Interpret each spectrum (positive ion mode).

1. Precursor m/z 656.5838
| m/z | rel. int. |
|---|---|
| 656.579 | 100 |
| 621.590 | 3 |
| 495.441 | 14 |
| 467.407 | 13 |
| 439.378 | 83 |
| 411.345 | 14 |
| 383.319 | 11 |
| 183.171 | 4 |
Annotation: Level 3: TG 36:0 | C39H74O6 | [M+NH4]+. Retention 8.7 min.
Fragment ions: 656.579 C39H78NO6+ (precursor) | 495.441 C31H59O4+ (loss of C8H19NO2) | 439.378 C27H51O4+ | 411.345 C25H47O4+ | 383.319 C23H43O4+

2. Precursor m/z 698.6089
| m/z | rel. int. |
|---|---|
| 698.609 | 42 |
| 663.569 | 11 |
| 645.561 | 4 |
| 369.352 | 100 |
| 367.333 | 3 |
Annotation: C45H80NO4+; most likely C45H76O4 as [M+NH4]+. No structure assigned. Confidence 0.98. Retention 8.7 min.
Fragment ions: 698.609 C45H80NO4+ (precursor) | 663.569 C45H75O3+ (loss of H2O + NH3) | 645.561 C45H73O2+ (loss of 2 H2O + NH3) | 369.352 C27H45+

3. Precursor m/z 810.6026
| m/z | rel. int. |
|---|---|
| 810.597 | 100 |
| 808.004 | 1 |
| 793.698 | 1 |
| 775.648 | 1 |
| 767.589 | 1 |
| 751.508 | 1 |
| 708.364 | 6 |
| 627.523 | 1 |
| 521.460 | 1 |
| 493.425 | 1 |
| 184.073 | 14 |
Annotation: Fragments are those of a phosphatidylcholine. Mass fits PC 38:4, C46H84NO8P, as [M+H]+. Retention 8.8 min.
Fragment ions: 810.597 C46H85NO8P+ (precursor) | 493.425 C31H57O4+ | 184.073 C5H15NO4P+

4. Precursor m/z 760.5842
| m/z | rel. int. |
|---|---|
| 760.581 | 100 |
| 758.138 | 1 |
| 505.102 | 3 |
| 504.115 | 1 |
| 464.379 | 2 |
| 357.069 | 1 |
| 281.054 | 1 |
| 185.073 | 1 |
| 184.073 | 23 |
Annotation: PC 34:1, C42H82NO8P, [M+H]+; phosphatidylcholine by its class-specific fragments. Retention 8.8 min.
Fragment ions: 760.581 C42H83NO8P+ (precursor) | 184.073 C5H15NO4P+

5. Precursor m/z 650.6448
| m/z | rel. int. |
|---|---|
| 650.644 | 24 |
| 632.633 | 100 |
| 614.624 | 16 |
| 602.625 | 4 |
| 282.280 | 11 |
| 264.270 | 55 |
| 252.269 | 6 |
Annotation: Fragments are those of a ceramide. Mass fits Cer 18:1;O2/24:0, C42H83NO3, as [M+H]+. Retention 8.9 min.
Fragment ions: 650.644 C42H84NO3+ (precursor) | 632.633 C42H82NO2+ (loss of H2O) | 614.624 C42H80NO+ (loss of 2 H2O) | 602.625 C41H80NO+ (loss of CH4O2) | 282.280 C18H36NO+ | 264.270 C18H34N+ | 252.269 C17H34N+

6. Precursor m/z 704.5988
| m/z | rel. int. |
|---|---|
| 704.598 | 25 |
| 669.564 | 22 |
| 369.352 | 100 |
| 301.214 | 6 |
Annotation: [M+NH4]+ of CE 20:5;O, C47H74O3. Confidence 0.94. Retention 9.0 min.
Fragment ions: 704.598 C47H78NO3+ (precursor) | 669.564 C47H73O2+ (loss of H2O + NH3) | 369.352 C27H45+

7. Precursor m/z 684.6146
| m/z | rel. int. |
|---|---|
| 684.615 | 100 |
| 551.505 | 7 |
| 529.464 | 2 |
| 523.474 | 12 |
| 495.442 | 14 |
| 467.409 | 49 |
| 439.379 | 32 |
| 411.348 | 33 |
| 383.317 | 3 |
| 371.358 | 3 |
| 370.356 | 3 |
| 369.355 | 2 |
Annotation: Lipid: TG 38:0 (C41H78O6, [M+NH4]+). Retention 9.2 min.
Fragment ions: 684.615 C41H82NO6+ (precursor) | 551.505 C35H67O4+ (loss of C6H15NO2) | 523.474 C33H63O4+ (loss of C8H19NO2) | 495.442 C31H59O4+ (loss of C10H23NO2) | 467.409 C29H55O4+ | 439.379 C27H51O4+ | 411.348 C25H47O4+ | 383.317 C23H43O4+

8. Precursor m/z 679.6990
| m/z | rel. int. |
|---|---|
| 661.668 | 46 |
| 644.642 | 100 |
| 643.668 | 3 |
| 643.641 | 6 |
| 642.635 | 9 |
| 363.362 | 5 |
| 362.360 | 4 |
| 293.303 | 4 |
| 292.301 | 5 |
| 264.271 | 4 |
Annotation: No confident match or formula. Retention 9.3 min.

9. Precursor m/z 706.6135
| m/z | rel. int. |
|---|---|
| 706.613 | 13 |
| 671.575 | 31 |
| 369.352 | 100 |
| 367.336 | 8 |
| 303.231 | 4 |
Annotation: [M+NH4]+ of CE 20:4;O, C47H76O3. Confidence 0.99. Retention 9.3 min.
Fragment ions: 706.613 C47H80NO3+ (precursor) | 671.575 C47H75O2+ (loss of H2O + NH3) | 369.352 C27H45+ | 367.336 C27H43+ | 303.231 C20H31O2+

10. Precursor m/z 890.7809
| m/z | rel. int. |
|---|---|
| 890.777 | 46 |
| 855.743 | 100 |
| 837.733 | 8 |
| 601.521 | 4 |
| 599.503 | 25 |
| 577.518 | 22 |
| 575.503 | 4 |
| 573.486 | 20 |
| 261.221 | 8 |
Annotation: C55H104NO7+; most likely C55H100O7 as [M+NH4]+. No structure assigned. Likely class: Glycerolipids. Confidence 0.99. Retention 9.3 min.
Fragment ions: 890.777 C55H104NO7+ (precursor) | 855.743 C55H99O6+ (loss of H2O + NH3) | 837.733 C55H97O5+ (loss of 2 H2O + NH3) | 577.518 C37H69O4+ | 573.486 C37H65O4+ | 261.221 C18H29O+

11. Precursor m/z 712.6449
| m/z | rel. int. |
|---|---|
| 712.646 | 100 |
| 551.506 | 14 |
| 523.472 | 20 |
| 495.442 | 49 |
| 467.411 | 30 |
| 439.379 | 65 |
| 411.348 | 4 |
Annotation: Level 3: TG 40:0 | C43H82O6 | [M+NH4]+. Retention 9.5 min.
Fragment ions: 712.646 C43H86NO6+ (precursor) | 551.506 C35H67O4+ (loss of C8H19NO2) | 523.472 C33H63O4+ (loss of C10H23NO2) | 495.442 C31H59O4+ | 467.411 C29H55O4+ | 439.379 C27H51O4+ | 411.348 C25H47O4+

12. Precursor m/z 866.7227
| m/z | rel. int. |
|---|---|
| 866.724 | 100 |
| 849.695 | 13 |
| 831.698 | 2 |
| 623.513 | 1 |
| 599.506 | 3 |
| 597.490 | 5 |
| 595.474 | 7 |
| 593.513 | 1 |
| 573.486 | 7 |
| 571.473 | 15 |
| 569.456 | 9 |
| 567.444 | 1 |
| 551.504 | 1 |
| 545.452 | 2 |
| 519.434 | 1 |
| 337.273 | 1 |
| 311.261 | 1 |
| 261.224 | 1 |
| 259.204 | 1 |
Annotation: Level 3: TG 52:7 | C55H92O6 | [M+NH4]+. Retention 9.7 min.
Fragment ions: 866.724 C55H96NO6+ (precursor) | 849.695 C55H93O6+ (loss of NH3) | 599.506 C39H67O4+ | 597.490 C39H65O4+ | 595.474 C39H63O4+ | 593.513 C37H69O5+ | 573.486 C37H65O4+ | 571.473 C37H63O4+ | 569.456 C37H61O4+ | 567.444 C37H59O4+ | 551.504 C35H67O4+ | 337.273 C21H37O3+ | 259.204 C18H27O+

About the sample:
Sample: run type: pooled QC; method: reversed phase LC-QTOF
Study: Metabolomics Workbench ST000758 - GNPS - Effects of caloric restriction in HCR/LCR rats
